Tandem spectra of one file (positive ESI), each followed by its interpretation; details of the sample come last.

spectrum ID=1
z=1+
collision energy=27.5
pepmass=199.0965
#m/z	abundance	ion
61.029	15	C2H5O2+
79.055	20	C6H7+
81.071	12	C6H9+
91.055	21	C7H7+
93.070	28	C7H9+
95.050	7	C6H7O+
103.055	11	C8H7+ (C2H8O4 lost)
107.086	7	C8H11+ (C2H4O4 lost)
109.065	9	C7H9O+ (C3H6O3 lost)
115.055	12	C9H7+ (CH8O4 lost)
117.070	35	C9H9+ (CH6O4 lost)
119.049	7	C8H7O+ (C2H8O3 lost)
121.065	29	C8H9O+ (C2H6O3 lost)
135.081	39	C9H11O+ (CH2O2 + H2O lost)
139.075	33	C8H11O2+ (C2H4O2 lost)
145.065	37	C10H9O+ (3 H2O lost)
163.075	100	C10H11O2+ (2 H2O lost)
181.086	26	C10H13O3+ (H2O lost)
-> Ion C10H15O4+, likely [M+H]+ of C10H14O4; structure open.

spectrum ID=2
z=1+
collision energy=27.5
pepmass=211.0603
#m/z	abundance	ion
67.055	35	C5H7+
79.055	27	C6H7+
81.071	35	C6H9+
91.055	100	C7H7+
95.050	81	C6H7O+
109.065	33	C7H9O+
111.044	30	C6H7O2+
119.050	67	C8H7O+ (C2H4O4 lost)
123.044	64	C7H7O2+ (C3H4O3 lost)
125.024	36	C6H5O3+ (C4H6O2 lost)
137.060	47	C8H9O2+ (C2H2O3 lost)
147.044	88	C9H7O2+ (CH2O2 + H2O lost)
165.055	41	C9H9O3+ (CH2O2 lost)
165.091	71
167.034	36	C8H7O4+ (C2H4O lost)
167.071	28	C9H11O3+ (CO2 lost)
175.039	95	C10H7O3+ (2 H2O lost)
193.050	42	C10H9O4+ (H2O lost)
-> The ion is C10H11O5+.

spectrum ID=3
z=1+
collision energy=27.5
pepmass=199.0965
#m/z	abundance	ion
61.029	18	C2H5O2+
67.055	6	C5H7+
79.055	20	C6H7+
81.071	12	C6H9+
91.055	20	C7H7+
93.070	33	C7H9+
103.055	13	C8H7+ (C2H8O4 lost)
107.086	10	C8H11+ (C2H4O4 lost)
109.065	9	C7H9O+ (C3H6O3 lost)
115.055	10	C9H7+ (CH8O4 lost)
117.070	39	C9H9+ (CH6O4 lost)
119.049	8	C8H7O+ (C2H8O3 lost)
121.065	25	C8H9O+ (C2H6O3 lost)
135.081	42	C9H11O+ (CH2O2 + H2O lost)
139.075	36	C8H11O2+ (C2H4O2 lost)
145.065	41	C10H9O+ (3 H2O lost)
163.075	100	C10H11O2+ (2 H2O lost)
181.086	25	C10H13O3+ (H2O lost)
-> Ion C10H15O4+, likely [M+H]+ of C10H14O4; structure open.

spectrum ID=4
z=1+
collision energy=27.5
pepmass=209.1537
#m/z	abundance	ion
69.034	10	C4H5O+
81.034	9	C5H5O+
81.071	10	C6H9+
95.050	7	C6H7O+
95.086	7	C7H11+
105.070	7	C8H9+
107.086	14	C8H11+
109.065	11	C7H9O+
121.101	14	C9H13+ (C4H8O2 lost)
123.081	12	C8H11O+ (C5H10O lost)
123.117	8	C9H15+ (C4H6O2 lost)
133.101	16	C10H13+ (C3H8O2 lost)
137.096	15	C9H13O+ (C4H8O lost)
149.096	11	C10H13O+ (C3H8O lost)
149.133	11	C11H17+ (C2H4O2 lost)
151.112	6	C10H15O+ (C3H6O lost)
165.128	100	C11H17O+ (C2H4O lost)
209.154	59	C13H21O2+ (precursor)
-> The ion is C13H21O2+.

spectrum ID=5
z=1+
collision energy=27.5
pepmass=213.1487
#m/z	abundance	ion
55.055	33	C4H7+
67.055	72	C5H7+
69.071	36	C5H9+
79.055	37	C6H7+
81.071	87	C6H9+
83.050	21	C5H7O+
91.055	27	C7H7+
93.070	70	C7H9+
95.086	38	C7H11+
107.086	57	C8H11+
111.044	100	C6H7O2+
121.102	27	C9H13+ (C3H8O3 lost)
125.060	26	C7H9O2+ (C5H12O lost)
135.117	32	C10H15+ (C2H6O3 lost)
149.133	56	C11H17+ (CH2O2 + H2O lost)
159.117	23	C12H15+ (3 H2O lost)
163.112	24	C11H15O+ (CH6O2 lost)
181.123	63	C11H17O2+ (CH4O lost)
-> The ion is C12H21O3+.

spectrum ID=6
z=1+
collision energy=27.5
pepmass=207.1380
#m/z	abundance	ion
67.055	21	C5H7+
91.055	56	C7H7+
95.086	33	C7H11+
105.070	55	C8H9+
107.086	29	C8H11+
109.065	34	C7H9O+ (C6H10O lost)
119.049	31	C8H7O+ (C5H12O lost)
119.086	47	C9H11+ (C4H8O2 lost)
121.101	32	C9H13+ (C4H6O2 lost)
123.081	29	C8H11O+ (C5H8O lost)
137.096	100	C9H13O+ (C4H6O lost)
147.044	37
147.117	27	C11H15+ (C2H4O2 lost)
149.096	36	C10H13O+ (C3H6O lost)
161.133	35	C12H17+ (CH2O2 lost)
189.055	48
189.127	32	C13H17O+ (H2O lost)
207.138	56	C13H19O2+ (precursor)
-> The ion is C13H19O2+.

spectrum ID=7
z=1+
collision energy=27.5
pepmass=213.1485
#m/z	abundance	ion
55.055	15	C4H7+
57.034	16	C3H5O+
67.055	73	C5H7+
69.071	28	C5H9+
79.055	38	C6H7+
81.071	100	C6H9+
83.086	17	C6H11+
91.055	21	C7H7+
93.070	68	C7H9+
95.086	28	C7H11+
97.065	13	C6H9O+
107.086	36	C8H11+
117.070	12	C9H9+ (C3H12O3 lost)
121.101	19	C9H13+ (C3H8O3 lost)
135.117	16	C10H15+ (C2H6O3 lost)
149.133	62	C11H17+ (CH2O2 + H2O lost)
159.117	22	C12H15+ (3 H2O lost)
195.138	12	C12H19O2+ (H2O lost)
-> The ion is C12H21O3+.

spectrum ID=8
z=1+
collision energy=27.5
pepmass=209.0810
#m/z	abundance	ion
79.055	100	C6H7+
81.034	15	C5H5O+
91.055	16	C7H7+
93.070	17	C7H9+
95.050	10	C6H7O+
107.050	24	C7H7O+
107.086	17	C8H11+
109.029	13	C6H5O2+
109.065	11	C7H9O+
121.065	21	C8H9O+ (C3H4O3 lost)
131.086	31	C10H11+ (CH2O4 lost)
145.101	15
149.060	12	C9H9O2+ (C2H4O2 lost)
149.096	35
159.044	12	C10H7O2+ (CH6O2 lost)
163.112	11
177.055	15	C10H9O3+ (CH4O lost)
191.107	21
-> The ion is C11H13O4+.

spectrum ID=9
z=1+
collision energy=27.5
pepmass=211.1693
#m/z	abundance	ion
55.055	37	C4H7+
67.055	46	C5H7+
81.034	47	C5H5O+
81.071	46	C6H9+
83.050	37	C5H7O+
95.086	61	C7H11+
107.086	32	C8H11+
109.102	100	C8H13+
111.081	44	C7H11O+
119.086	54
123.081	45	C8H11O+ (C5H12O lost)
133.101	45	C10H13+ (C3H10O2 lost)
135.117	56	C10H15+ (C3H8O2 lost)
137.096	84	C9H13O+ (C4H10O lost)
175.148	58	C13H19+ (2 H2O lost)
193.123	33
193.159	41	C13H21O+ (H2O lost)
211.169	36	C13H23O2+ (precursor)
-> The ion is C13H23O2+.

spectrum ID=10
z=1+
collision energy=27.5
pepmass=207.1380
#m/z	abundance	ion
67.055	24	C5H7+
85.065	10	C5H9O+
91.055	7	C7H7+
93.070	10	C7H9+
95.086	100	C7H11+
105.070	13	C8H9+
107.086	20	C8H11+
113.060	7	C6H9O2+ (C7H10 lost)
119.086	22	C9H11+ (C4H8O2 lost)
121.101	18	C9H13+ (C4H6O2 lost)
123.081	51	C8H11O+ (C5H8O lost)
123.117	6	C9H15+ (C4H4O2 lost)
147.117	11	C11H15+ (C2H4O2 lost)
149.096	69	C10H13O+ (C3H6O lost)
161.133	19	C12H17+ (CH2O2 lost)
165.128	12	C11H17O+ (C2H2O lost)
189.127	23	C13H17O+ (H2O lost)
207.138	39	C13H19O2+ (precursor)
-> The ion is C13H19O2+.
Structure candidates for C13H18O2 [M+H]+, most likely first: 4-Oxo-b-ionone, CC(=O)C=CC1=C(C)C(=O)CCC1(C)C, p=8%; 3,5,5-trimethyl-4-[(E)-3-oxobut-1-enyl]cyclohex-2-en-1-one, CC(=O)C=CC1C(C)=CC(=O)CC1(C)C, p=5%; something else, p=87%

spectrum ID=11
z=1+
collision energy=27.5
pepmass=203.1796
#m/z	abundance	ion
55.055	9	C4H7+
67.055	36	C5H7+
69.071	19	C5H9+
81.071	48	C6H9+
91.055	11	C7H7+
93.070	18	C7H9+
95.086	65	C7H11+
105.070	52	C8H9+ (C7H14 lost)
107.086	24	C8H11+ (C7H12 lost)
109.102	93	C8H13+ (C7H10 lost)
119.086	44	C9H11+ (C6H12 lost)
121.101	19	C9H13+ (C6H10 lost)
123.117	9	C9H15+ (C6H8 lost)
133.101	28	C10H13+ (C5H10 lost)
147.117	68	C11H15+ (C4H8 lost)
161.133	21	C12H17+ (C3H6 lost)
175.148	8	C13H19+ (C2H4 lost)
203.180	100	C15H23+ (precursor)
-> The ion is C15H23+.

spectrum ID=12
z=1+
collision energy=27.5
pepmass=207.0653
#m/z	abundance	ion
65.039	6	C5H5+
79.055	7	C6H7+
91.055	100	C7H7+
118.042	3
119.049	80	C8H7O+ (C3H4O3 lost)
129.034	8	C9H5O+ (C2H6O3 lost)
133.065	4	C9H9O+ (C2H2O3 lost)
145.028	4	C9H5O2+ (C2H6O2 lost)
147.044	83	C9H7O2+ (C2H4O2 lost)
161.060	3
165.054	4	C9H9O3+ (C2H2O lost)
175.039	25	C10H7O3+ (CH4O lost)
177.055	4	C10H9O3+ (CH2O lost)
189.055	32	C11H9O3+ (H2O lost)
207.065	7	C11H11O4+ (precursor)
-> The ion is C11H11O4+.

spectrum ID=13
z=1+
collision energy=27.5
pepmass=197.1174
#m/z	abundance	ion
70.959	7
79.055	6	C6H7+
91.055	16	C7H7+
93.071	22	C7H9+
95.050	7	C6H7O+
105.070	25	C8H9+ (C3H8O3 lost)
107.086	61	C8H11+ (C3H6O3 lost)
109.102	6	C8H13+ (C3H4O3 lost)
111.985	8
132.958	14
133.101	59	C10H13+ (CH2O2 + H2O lost)
135.117	56	C10H15+ (CH2O3 lost)
150.969	9
155.974	10
161.096	30	C11H13O+ (2 H2O lost)
173.985	11
179.107	98	C11H15O2+ (H2O lost)
197.117	100	C11H17O3+ (precursor)
-> Level 2: Loliolide | C11H16O3 | [M+H]+ | CC1(C)CC(O)CC2(C)OC(=O)C=C12. Class: Organoheterocyclic compounds / Benzofurans.

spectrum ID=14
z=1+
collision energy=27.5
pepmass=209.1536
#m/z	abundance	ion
81.071	6	C6H9+
91.055	5	C7H7+
93.070	6	C7H9+
95.050	6	C6H7O+
95.086	7	C7H11+
107.086	9	C8H11+
109.065	100	C7H9O+
109.102	13	C8H13+
121.102	6	C9H13+ (C4H8O2 lost)
123.081	10	C8H11O+ (C5H10O lost)
131.086	6	C10H11+ (C3H10O2 lost)
133.101	5	C10H13+ (C3H8O2 lost)
135.081	26	C9H11O+ (C4H10O lost)
151.112	10	C10H15O+ (C3H6O lost)
153.091	5	C9H13O2+ (C4H8 lost)
173.133	9	C13H17+ (2 H2O lost)
191.143	29	C13H19O+ (H2O lost)
209.154	13	C13H21O2+ (precursor)
-> The ion is C13H21O2+.

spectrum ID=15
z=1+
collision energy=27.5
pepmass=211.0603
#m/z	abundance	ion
67.055	35	C5H7+
79.055	27	C6H7+
81.071	35	C6H9+
91.055	100	C7H7+
95.050	81	C6H7O+
109.065	33	C7H9O+
111.044	30	C6H7O2+
119.050	67	C8H7O+ (C2H4O4 lost)
123.044	64	C7H7O2+ (C3H4O3 lost)
125.024	36	C6H5O3+ (C4H6O2 lost)
137.060	47	C8H9O2+ (C2H2O3 lost)
147.044	88	C9H7O2+ (CH2O2 + H2O lost)
165.055	41	C9H9O3+ (CH2O2 lost)
165.091	71
167.034	36	C8H7O4+ (C2H4O lost)
167.071	28	C9H11O3+ (CO2 lost)
175.039	95	C10H7O3+ (2 H2O lost)
193.050	42	C10H9O4+ (H2O lost)
-> The ion is C10H11O5+.

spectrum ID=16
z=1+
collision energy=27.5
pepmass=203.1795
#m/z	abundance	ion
55.055	5	C4H7+
67.055	11	C5H7+
69.071	4	C5H9+
79.055	5	C6H7+
81.071	25	C6H9+
91.055	9	C7H7+
93.070	17	C7H9+
95.086	39	C7H11+
105.070	25	C8H9+ (C7H14 lost)
107.086	23	C8H11+ (C7H12 lost)
109.102	56	C8H13+ (C7H10 lost)
119.086	16	C9H11+ (C6H12 lost)
121.102	9	C9H13+ (C6H10 lost)
123.117	3	C9H15+ (C6H8 lost)
133.101	14	C10H13+ (C5H10 lost)
147.117	34	C11H15+ (C4H8 lost)
161.133	11	C12H17+ (C3H6 lost)
203.180	100	C15H23+ (precursor)
-> The ion is C15H23+.

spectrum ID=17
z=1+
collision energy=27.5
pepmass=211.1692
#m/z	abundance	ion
55.055	33	C4H7+
67.055	44	C5H7+
69.071	24	C5H9+
81.034	48	C5H5O+
81.071	47	C6H9+
83.050	38	C5H7O+
83.086	26	C6H11+
91.055	27	C7H7+
93.070	23	C7H9+
95.050	24	C6H7O+
95.086	55	C7H11+
107.086	34	C8H11+
109.102	100	C8H13+
119.086	37
133.101	28	C10H13+ (C3H10O2 lost)
135.117	73	C10H15+ (C3H8O2 lost)
175.148	32	C13H19+ (2 H2O lost)
193.123	29
-> The ion is C13H23O2+.

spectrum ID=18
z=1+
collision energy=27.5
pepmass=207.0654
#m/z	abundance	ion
61.029	2
65.039	8	C5H5+
79.055	2
91.055	33	C7H7+
117.034	3
118.042	7
119.050	34	C8H7O+ (C3H4O3 lost)
129.034	24	C9H5O+ (C2H6O3 lost)
133.065	5	C9H9O+ (C2H2O3 lost)
145.028	30	C9H5O2+ (C2H6O2 lost)
146.036	6
147.044	26	C9H7O2+ (C2H4O2 lost)
161.029	4
161.060	6	C10H9O2+ (CH2O2 lost)
175.039	21	C10H7O3+ (CH4O lost)
177.055	27	C10H9O3+ (CH2O lost)
189.055	100	C11H9O3+ (H2O lost)
207.065	31	C11H11O4+ (precursor)
-> The ion is C11H11O4+.

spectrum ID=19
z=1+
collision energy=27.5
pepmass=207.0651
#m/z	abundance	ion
65.039	7	C5H5+
79.055	4
91.055	59	C7H7+
117.034	2	C8H5O+ (C3H6O3 lost)
118.042	8
119.049	52	C8H7O+ (C3H4O3 lost)
129.034	18	C9H5O+ (C2H6O3 lost)
133.065	4
145.029	23
146.036	5
147.044	47	C9H7O2+ (C2H4O2 lost)
161.060	4
175.039	25
177.055	22
189.055	100	C11H9O3+ (H2O lost)
207.065	22	C11H11O4+ (precursor)
-> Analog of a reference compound (O=C(O)CCN1Cc2ccccc2C1=O); mass difference +0.9840, +O -HN. So [M+H]+ of C11H10O4. The formula is firmer than the structure. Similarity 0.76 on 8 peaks.

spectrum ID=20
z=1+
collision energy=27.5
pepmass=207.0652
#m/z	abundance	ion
65.039	8	C5H5+
79.055	6
91.055	67	C7H7+
107.050	2	C7H7O+
118.042	5
119.049	61	C8H7O+ (C3H4O3 lost)
129.034	19	C9H5O+ (C2H6O3 lost)
133.065	5
145.029	20
146.036	5
147.044	58	C9H7O2+ (C2H4O2 lost)
161.060	5
175.039	24
177.055	23
179.070	3
189.055	100	C11H9O3+ (H2O lost)
205.050	2
207.065	23	C11H11O4+ (precursor)
-> Level 3: related to the [M+H]+ ion of a known compound, O=C(O)CCN1Cc2ccccc2C1=O, with +O -HN (+0.9840 Da). Ion C11H11O4+, neutral C11H10O4. The scaffold is a hypothesis. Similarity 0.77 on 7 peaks.

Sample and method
Source given for the study: Gardenia jasminoides
Acquired on: Q Exactive
Study: Reference metabolome of Gardenia jasminoides, several tissues, redundant spectra removed
